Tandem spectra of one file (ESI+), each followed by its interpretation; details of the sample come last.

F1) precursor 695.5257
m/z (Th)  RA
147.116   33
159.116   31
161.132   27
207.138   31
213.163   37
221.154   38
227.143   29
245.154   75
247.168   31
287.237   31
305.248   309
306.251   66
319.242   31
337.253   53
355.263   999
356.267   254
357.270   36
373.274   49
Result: Ion C44H71O6+, likely [M+H]+ of C44H70O6; structure open. It comes off at 5.9 min.
Chance of each structure for C44H70O6 [M+H]+: 20% CCC=CCC=CCC=CCC=CCCCCCCC(=O)OC1CCC2(C)C(C1)CC(O)C1C2CC(O)C2(C)C(C(C)CCC(=O)O)CCC12 (in silico); 80% not listed
Peaks: m/z 245.154 C16H21O2+; m/z 305.248 C20H33O2+; m/z 337.253 C24H33O+; m/z 355.263 C24H35O2+; m/z 373.274 C24H37O3+

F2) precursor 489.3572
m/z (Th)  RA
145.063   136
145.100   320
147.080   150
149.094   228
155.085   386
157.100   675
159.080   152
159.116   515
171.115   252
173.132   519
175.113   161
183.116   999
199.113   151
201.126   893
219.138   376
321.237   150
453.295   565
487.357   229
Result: Ion formula C30H49O5+; adduct and structure open. It comes off at 5.0 min.
Chance of each structure for C30H48O5 [M+H]+: 14% euscaphic acid, CC1CCC2(C(=O)O)CCC3(C)C(=CCC4C5(C)CC(O)C(O)C(C)(C)C5CCC43C)C2C1(C)O; 4% Asiatic Acid, CC1CCC2(C(=O)O)CCC3(C)C(=CCC4C5(C)CC(O)C(O)C(C)(CO)C5CCC43C)C2C1C; 82% not listed
Peaks: m/z 147.080 C10H11O+; m/z 155.085 C12H11+; m/z 159.080 C11H11O+; m/z 171.115 C13H15+; m/z 173.132 C13H17+; m/z 183.116 C14H15+; m/z 201.126 C14H17O+; m/z 219.138 C14H19O2+

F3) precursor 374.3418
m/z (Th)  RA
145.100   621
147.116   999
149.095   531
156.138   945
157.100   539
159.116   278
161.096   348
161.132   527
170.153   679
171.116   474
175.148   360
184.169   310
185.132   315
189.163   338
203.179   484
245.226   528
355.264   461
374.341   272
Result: Ion formula C25H44NO+; adduct and structure open. It comes off at 5.1 min.
Peaks: m/z 147.116 C11H15+; m/z 149.095 C10H13O+; m/z 156.138 C9H18NO+; m/z 161.096 C11H13O+; m/z 170.153 C10H20NO+; m/z 171.116 C13H15+; m/z 175.148 C13H19+; m/z 184.169 C11H22NO+; m/z 185.132 C14H17+; m/z 189.163 C14H21+; m/z 203.179 C15H23+; m/z 245.226 C18H29+; m/z 374.341 C25H44NO+ precursor

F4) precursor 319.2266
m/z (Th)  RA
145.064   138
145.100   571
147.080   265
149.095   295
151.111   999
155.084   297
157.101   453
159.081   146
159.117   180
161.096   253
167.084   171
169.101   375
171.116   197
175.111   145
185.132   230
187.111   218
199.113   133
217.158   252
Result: Ion formula C20H31O3+; adduct and structure open. It comes off at 2.8 min.
Peaks: m/z 145.064 C10H9O+; m/z 147.080 C10H11O+; m/z 149.095 C10H13O+; m/z 151.111 C10H15O+; m/z 155.084 C12H11+; m/z 159.081 C11H11O+; m/z 161.096 C11H13O+; m/z 167.084 C13H11+; m/z 169.101 C13H13+; m/z 171.116 C13H15+; m/z 175.111 C12H15O+; m/z 185.132 C14H17+; m/z 187.111 C13H15O+; m/z 217.158 C15H21O+

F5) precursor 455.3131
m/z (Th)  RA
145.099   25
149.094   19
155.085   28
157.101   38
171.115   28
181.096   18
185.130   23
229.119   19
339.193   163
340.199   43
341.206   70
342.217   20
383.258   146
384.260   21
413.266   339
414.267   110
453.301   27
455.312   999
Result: Ion C27H44NaO4+, likely [M+Na]+ of C27H44O4; structure open. It comes off at 4.9 min.
Peaks: m/z 149.094 C8H14NaO+; m/z 155.085 C12H11+; m/z 171.115 C13H15+; m/z 229.119 C13H18NaO2+; m/z 339.193 C20H28NaO3+; m/z 341.206 C20H30NaO3+; m/z 413.266 C24H38NaO4+ loss of C3H6; m/z 455.312 C27H44NaO4+ precursor

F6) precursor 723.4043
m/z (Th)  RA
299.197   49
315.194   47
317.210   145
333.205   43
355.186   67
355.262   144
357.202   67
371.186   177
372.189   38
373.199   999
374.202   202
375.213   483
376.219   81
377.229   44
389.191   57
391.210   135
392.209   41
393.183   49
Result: Ion formula C40H60NaO10+; adduct and structure open. It comes off at 0.7 min.
Peaks: m/z 299.197 C18H28NaO2+; m/z 315.194 C20H27O3+; m/z 317.210 C20H29O3+; m/z 333.205 C20H29O4+; m/z 355.186 C20H28NaO4+; m/z 355.262 C24H35O2+; m/z 357.202 C20H30NaO4+; m/z 373.199 C22H29O5+; m/z 375.213 C20H32NaO5+; m/z 377.229 C20H34NaO5+; m/z 389.191 C20H30NaO6+; m/z 391.210 C22H31O6+

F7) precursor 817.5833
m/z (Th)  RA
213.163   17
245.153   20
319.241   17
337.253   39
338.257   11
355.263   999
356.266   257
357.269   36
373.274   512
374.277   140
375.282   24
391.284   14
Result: Ion formula C48H81O10+; adduct and structure open. It comes off at 1.0 min.
Peaks: m/z 355.263 C24H35O2+; m/z 373.274 C24H37O3+

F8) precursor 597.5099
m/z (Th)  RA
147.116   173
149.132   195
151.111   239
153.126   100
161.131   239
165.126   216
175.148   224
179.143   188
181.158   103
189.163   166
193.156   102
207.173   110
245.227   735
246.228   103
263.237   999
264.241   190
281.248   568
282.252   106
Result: Ion formula C36H69O6+; adduct and structure open. Likely class: Fatty Acyls. It comes off at 2.7 min.
Peaks: m/z 147.116 C11H15+; m/z 151.111 C10H15O+; m/z 153.126 C10H17O+; m/z 175.148 C13H19+; m/z 179.143 C12H19O+; m/z 181.158 C12H21O+; m/z 189.163 C14H21+; m/z 207.173 C14H23O+; m/z 263.237 C18H31O+; m/z 281.248 C18H33O2+

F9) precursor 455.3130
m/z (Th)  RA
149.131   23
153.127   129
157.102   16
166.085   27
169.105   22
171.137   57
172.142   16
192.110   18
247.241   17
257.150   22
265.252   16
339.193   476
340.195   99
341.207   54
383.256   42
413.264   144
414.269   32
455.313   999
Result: Ion C27H44NaO4+, likely [M+Na]+ of C27H44O4; structure open. It comes off at 5.4 min.
Peaks: m/z 153.127 C10H17O+; m/z 171.137 C10H19O2+; m/z 257.150 C15H22NaO2+; m/z 339.193 C20H28NaO3+; m/z 341.207 C20H30NaO3+; m/z 413.264 C24H38NaO4+ loss of C3H6; m/z 455.313 C27H44NaO4+ precursor

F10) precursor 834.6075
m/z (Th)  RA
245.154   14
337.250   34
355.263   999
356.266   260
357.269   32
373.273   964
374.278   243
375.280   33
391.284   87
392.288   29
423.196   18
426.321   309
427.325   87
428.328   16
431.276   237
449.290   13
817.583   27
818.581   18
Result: Ion formula C48H84NO10+; adduct and structure open. Likely class: Steroids and steroid derivatives. It comes off at 1.0 min.
Peaks: m/z 355.263 C24H35O2+; m/z 373.273 C24H37O3+; m/z 391.284 C24H39O4+; m/z 426.321 C24H44NO5+; m/z 431.276 C26H39O5+

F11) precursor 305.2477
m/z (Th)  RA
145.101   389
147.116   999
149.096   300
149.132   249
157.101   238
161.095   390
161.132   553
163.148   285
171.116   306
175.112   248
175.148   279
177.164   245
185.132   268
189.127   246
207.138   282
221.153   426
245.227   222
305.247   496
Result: Level 3: C20H32O2 | [M+H]+ | FA 20:4 or isomer. Compound class: fatty acid. It comes off at 4.2 min.
Peaks: m/z 147.116 C11H15+; m/z 149.096 C10H13O+; m/z 163.148 C12H19+; m/z 175.112 C12H15O+; m/z 175.148 C13H19+; m/z 177.164 C13H21+; m/z 189.127 C13H17O+; m/z 207.138 C13H19O2+ loss of C7H14; m/z 221.153 C14H21O2+ loss of C6H12; m/z 305.247 C20H33O2+ precursor

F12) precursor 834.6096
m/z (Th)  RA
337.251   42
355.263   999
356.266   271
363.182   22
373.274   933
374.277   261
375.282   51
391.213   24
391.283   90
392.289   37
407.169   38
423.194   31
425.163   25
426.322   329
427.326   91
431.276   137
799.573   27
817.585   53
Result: Ion formula C48H84NO10+; adduct and structure open. Likely class: Steroids and steroid derivatives. It comes off at 0.7 min.
Peaks: m/z 337.251 C24H33O+; m/z 355.263 C24H35O2+; m/z 373.274 C24H37O3+; m/z 391.283 C24H39O4+; m/z 431.276 C26H39O5+

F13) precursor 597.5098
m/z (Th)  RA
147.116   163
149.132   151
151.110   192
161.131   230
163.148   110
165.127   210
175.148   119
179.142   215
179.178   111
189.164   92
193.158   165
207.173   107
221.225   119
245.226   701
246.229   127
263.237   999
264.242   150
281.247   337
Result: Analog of *OC(CC=CCCCCCCCC(=O)O)CCCCCC with * = one 18:1 acyl chain; mass difference +34.0055, +H2O2. So [M+H]+ of C36H68O6. Likely change: two hydroxyls across a double bond. The link is tentative. It comes off at 2.8 min.
Peaks: m/z 147.116 C11H15+; m/z 151.110 C10H15O+; m/z 163.148 C12H19+; m/z 165.127 C11H17O+; m/z 175.148 C13H19+; m/z 179.142 C12H19O+; m/z 179.178 C13H23+; m/z 189.164 C14H21+; m/z 193.158 C13H21O+; m/z 221.225 C16H29+; m/z 245.226 C18H29+; m/z 263.237 C18H31O+; m/z 281.247 C18H33O2+

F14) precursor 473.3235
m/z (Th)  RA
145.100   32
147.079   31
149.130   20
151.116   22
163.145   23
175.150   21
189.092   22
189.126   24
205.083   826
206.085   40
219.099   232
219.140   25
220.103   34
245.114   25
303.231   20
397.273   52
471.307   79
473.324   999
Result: Ion C27H46NaO5+, likely [M+Na]+ of C27H46O5; structure open. Likely class: Prenol lipids. It comes off at 5.1 min.
Peaks: m/z 205.083 C10H14NaO3+; m/z 473.324 C27H46NaO5+ precursor

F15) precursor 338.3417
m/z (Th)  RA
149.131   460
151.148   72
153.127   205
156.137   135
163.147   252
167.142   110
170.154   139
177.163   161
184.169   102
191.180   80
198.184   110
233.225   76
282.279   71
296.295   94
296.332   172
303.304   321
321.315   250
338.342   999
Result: C22H43NO, [M+H]+: FA 22:1 amide or an isomer (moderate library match). It comes off at 5.7 min.
Peaks: m/z 153.127 C10H17O+; m/z 156.137 C9H18NO+; m/z 163.147 C12H19+; m/z 167.142 C11H19O+; m/z 170.154 C10H20NO+; m/z 177.163 C13H21+; m/z 184.169 C11H22NO+; m/z 198.184 C12H24NO+; m/z 282.279 C18H36NO+ loss of C4H8; m/z 303.304 C22H39+ loss of H2O + NH3; m/z 321.315 C22H41O+ loss of NH3; m/z 338.342 C22H44NO+ precursor

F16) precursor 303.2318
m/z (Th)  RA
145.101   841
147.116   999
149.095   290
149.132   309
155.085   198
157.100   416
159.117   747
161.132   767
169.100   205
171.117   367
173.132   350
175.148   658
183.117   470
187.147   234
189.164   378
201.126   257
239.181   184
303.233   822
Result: Ion formula C20H31O2+; adduct and structure open. It comes off at 3.8 min.
Peaks: m/z 147.116 C11H15+; m/z 149.095 C10H13O+; m/z 155.085 C12H11+; m/z 173.132 C13H17+; m/z 175.148 C13H19+; m/z 187.147 C14H19+; m/z 189.164 C14H21+; m/z 201.126 C14H17O+; m/z 303.233 C20H31O2+ precursor

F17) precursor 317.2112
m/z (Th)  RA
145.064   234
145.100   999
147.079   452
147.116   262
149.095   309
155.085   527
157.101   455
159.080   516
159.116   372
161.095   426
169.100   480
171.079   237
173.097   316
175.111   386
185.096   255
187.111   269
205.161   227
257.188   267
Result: Ion formula C20H29O3+; adduct and structure open. It comes off at 2.6 min.
Peaks: m/z 145.064 C10H9O+; m/z 147.079 C10H11O+; m/z 147.116 C11H15+; m/z 149.095 C10H13O+; m/z 155.085 C12H11+; m/z 159.080 C11H11O+; m/z 161.095 C11H13O+; m/z 169.100 C13H13+; m/z 175.111 C12H15O+; m/z 185.096 C13H13O+; m/z 187.111 C13H15O+; m/z 257.188 C18H25O+ loss of C2H4O2

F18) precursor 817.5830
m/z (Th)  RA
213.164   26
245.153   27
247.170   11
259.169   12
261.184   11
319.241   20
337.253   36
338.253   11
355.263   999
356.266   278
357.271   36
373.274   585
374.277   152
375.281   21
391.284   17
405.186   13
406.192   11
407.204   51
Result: Ion formula C48H81O10+; adduct and structure open. Likely class: Steroids and steroid derivatives. It comes off at 0.5 min.
Chance of each structure for C24H40O5 [2M+H]+: 30% cholic acid, CC(CCC(=O)O)C1CCC2C3C(O)CC4CC(O)CCC4(C)C3CC(O)C12C; 70% not listed
Peaks: m/z 355.263 C24H35O2+; m/z 373.274 C24H37O3+; m/z 407.204 C22H31O7+

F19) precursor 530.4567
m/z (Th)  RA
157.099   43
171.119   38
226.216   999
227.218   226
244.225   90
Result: Ion formula C34H60NO3+; adduct and structure open. Likely class: Sphingolipids. It comes off at 6.9 min.
Peaks: m/z 226.216 C14H28NO+

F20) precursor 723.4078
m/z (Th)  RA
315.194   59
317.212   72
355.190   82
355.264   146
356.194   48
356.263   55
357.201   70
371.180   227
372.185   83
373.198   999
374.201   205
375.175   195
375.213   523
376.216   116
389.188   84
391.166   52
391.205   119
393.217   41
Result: Ion formula C40H60NaO10+; adduct and structure open. It comes off at 0.8 min.
Peaks: m/z 315.194 C20H27O3+; m/z 355.190 C22H27O4+; m/z 357.201 C20H30NaO4+; m/z 371.180 C20H28NaO5+; m/z 375.175 C19H28NaO6+; m/z 375.213 C20H32NaO5+; m/z 391.205 C29H27O+

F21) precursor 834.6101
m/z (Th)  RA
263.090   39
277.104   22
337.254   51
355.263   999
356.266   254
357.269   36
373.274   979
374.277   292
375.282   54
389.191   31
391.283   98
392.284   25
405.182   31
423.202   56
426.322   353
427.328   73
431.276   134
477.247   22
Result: Ion formula C48H84NO10+; adduct and structure open. It comes off at 0.6 min.
Peaks: m/z 355.263 C24H35O2+; m/z 373.274 C24H37O3+; m/z 391.283 C24H39O4+; m/z 431.276 C26H39O5+

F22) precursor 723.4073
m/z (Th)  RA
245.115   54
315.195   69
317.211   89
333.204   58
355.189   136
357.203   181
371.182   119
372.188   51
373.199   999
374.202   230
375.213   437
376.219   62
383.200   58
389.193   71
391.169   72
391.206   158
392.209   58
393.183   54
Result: Ion formula C40H60NaO10+; adduct and structure open. It comes off at 1.3 min.
Peaks: m/z 315.195 C20H27O3+; m/z 317.211 C20H29O3+; m/z 355.189 C22H27O4+; m/z 357.203 C20H30NaO4+; m/z 375.213 C20H32NaO5+; m/z 383.200 C27H27O2+; m/z 389.193 C20H30NaO6+; m/z 391.169 C28H23O2+; m/z 391.206 C29H27O+; m/z 393.183 C28H25O2+

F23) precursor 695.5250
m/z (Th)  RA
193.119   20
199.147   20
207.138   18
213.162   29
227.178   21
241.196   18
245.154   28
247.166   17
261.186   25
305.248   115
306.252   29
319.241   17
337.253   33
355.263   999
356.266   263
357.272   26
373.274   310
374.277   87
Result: Ion C44H71O6+, likely [M+H]+ of C44H70O6; structure open. Likely class: Steroids and steroid derivatives. It comes off at 5.2 min.
Chance of each structure for C44H70O6 [M+H]+: 20% CCC=CCC=CCC=CCC=CCCCCCCC(=O)OC1CCC2(C)C(C1)CC(O)C1C2CC(O)C2(C)C(C(C)CCC(=O)O)CCC12 (in silico); 80% not listed
Peaks: m/z 305.248 C20H33O2+; m/z 355.263 C24H35O2+; m/z 373.274 C24H37O3+

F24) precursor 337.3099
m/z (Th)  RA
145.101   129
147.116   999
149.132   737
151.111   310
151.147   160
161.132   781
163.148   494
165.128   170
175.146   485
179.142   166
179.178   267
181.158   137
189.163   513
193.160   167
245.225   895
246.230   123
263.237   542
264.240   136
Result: Ion C22H41O2+, likely [M+H]+ of C22H40O2; structure open. Likely class: Fatty Acyls. It comes off at 5.0 min.
Peaks: m/z 147.116 C11H15+; m/z 151.111 C10H15O+; m/z 151.147 C11H19+; m/z 163.148 C12H19+; m/z 165.128 C11H17O+; m/z 179.142 C12H19O+; m/z 179.178 C13H23+; m/z 181.158 C12H21O+

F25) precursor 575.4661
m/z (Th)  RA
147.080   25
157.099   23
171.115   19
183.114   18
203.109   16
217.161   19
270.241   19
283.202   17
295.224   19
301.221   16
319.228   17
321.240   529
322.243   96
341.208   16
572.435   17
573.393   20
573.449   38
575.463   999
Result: No annotation. It comes off at 6.6 min.

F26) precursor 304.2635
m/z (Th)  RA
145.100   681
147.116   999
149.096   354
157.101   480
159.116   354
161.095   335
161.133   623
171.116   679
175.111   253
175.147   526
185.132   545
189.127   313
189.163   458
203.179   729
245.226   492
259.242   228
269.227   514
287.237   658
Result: Level 3: C20H33NO | [M+H]+ | FA 20:4 amide or isomer. Belongs to fatty acid amide. It comes off at 3.6 min.
Peaks: m/z 147.116 C11H15+; m/z 149.096 C10H13O+; m/z 161.095 C11H13O+; m/z 175.111 C12H15O+; m/z 175.147 C13H19+; m/z 189.127 C13H17O+; m/z 189.163 C14H21+; m/z 203.179 C15H23+; m/z 245.226 C18H29+ loss of C2H5NO; m/z 259.242 C19H31+ loss of CH3NO; m/z 287.237 C20H31O+ loss of NH3

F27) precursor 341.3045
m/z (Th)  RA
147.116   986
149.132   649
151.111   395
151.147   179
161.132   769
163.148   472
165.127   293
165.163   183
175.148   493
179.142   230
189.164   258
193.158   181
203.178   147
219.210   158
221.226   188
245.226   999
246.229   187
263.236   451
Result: Ion C21H41O3+, likely [M+H]+ of C21H40O3; structure open. It comes off at 4.6 min.
Chance of each structure for C21H40O3 [M+H]+: 10% 12-propan-2-yloxyoctadec-9-enoic acid, CCCCCCC(CC=CCCCCCCCC(=O)O)OC(C)C; 90% not listed
Peaks: m/z 147.116 C11H15+; m/z 151.111 C10H15O+; m/z 151.147 C11H19+; m/z 163.148 C12H19+; m/z 165.127 C11H17O+; m/z 165.163 C12H21+; m/z 175.148 C13H19+; m/z 179.142 C12H19O+; m/z 221.226 C16H29+; m/z 245.226 C18H29+ loss of C3H12O3; m/z 263.236 C18H31O+ loss of C3H10O2

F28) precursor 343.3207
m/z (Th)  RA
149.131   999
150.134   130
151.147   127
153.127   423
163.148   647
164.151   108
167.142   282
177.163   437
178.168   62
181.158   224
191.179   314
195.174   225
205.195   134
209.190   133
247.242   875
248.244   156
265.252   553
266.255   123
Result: Ion C21H43O3+, likely [M+H]+ of C21H42O3; structure open. Likely class: Fatty Acyls. It comes off at 5.0 min.
Peaks: m/z 151.147 C11H19+; m/z 153.127 C10H17O+; m/z 163.148 C12H19+; m/z 167.142 C11H19O+; m/z 177.163 C13H21+; m/z 181.158 C12H21O+; m/z 265.252 C18H33O+ loss of C3H10O2

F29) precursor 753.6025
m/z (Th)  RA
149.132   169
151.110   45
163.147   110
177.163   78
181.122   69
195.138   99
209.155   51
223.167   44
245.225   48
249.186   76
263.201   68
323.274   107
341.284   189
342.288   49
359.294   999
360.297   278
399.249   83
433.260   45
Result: Ion formula C48H81O6+; adduct and structure open. Likely class: Steroids and steroid derivatives. It comes off at 3.0 min.
Peaks: m/z 163.147 C12H19+; m/z 177.163 C13H21+; m/z 181.122 C11H17O2+; m/z 195.138 C12H19O2+; m/z 245.225 C18H29+; m/z 341.284 C24H37O+; m/z 359.294 C24H39O2+

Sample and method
Acquired on: maXis
Method: LC-MS/MS, maXis Q-ToF, positive mode
Run type: standard
Material: synthetic acyl ester mixture with fatty acid C20:4
Title: Synthetic mixtures of acyl esters
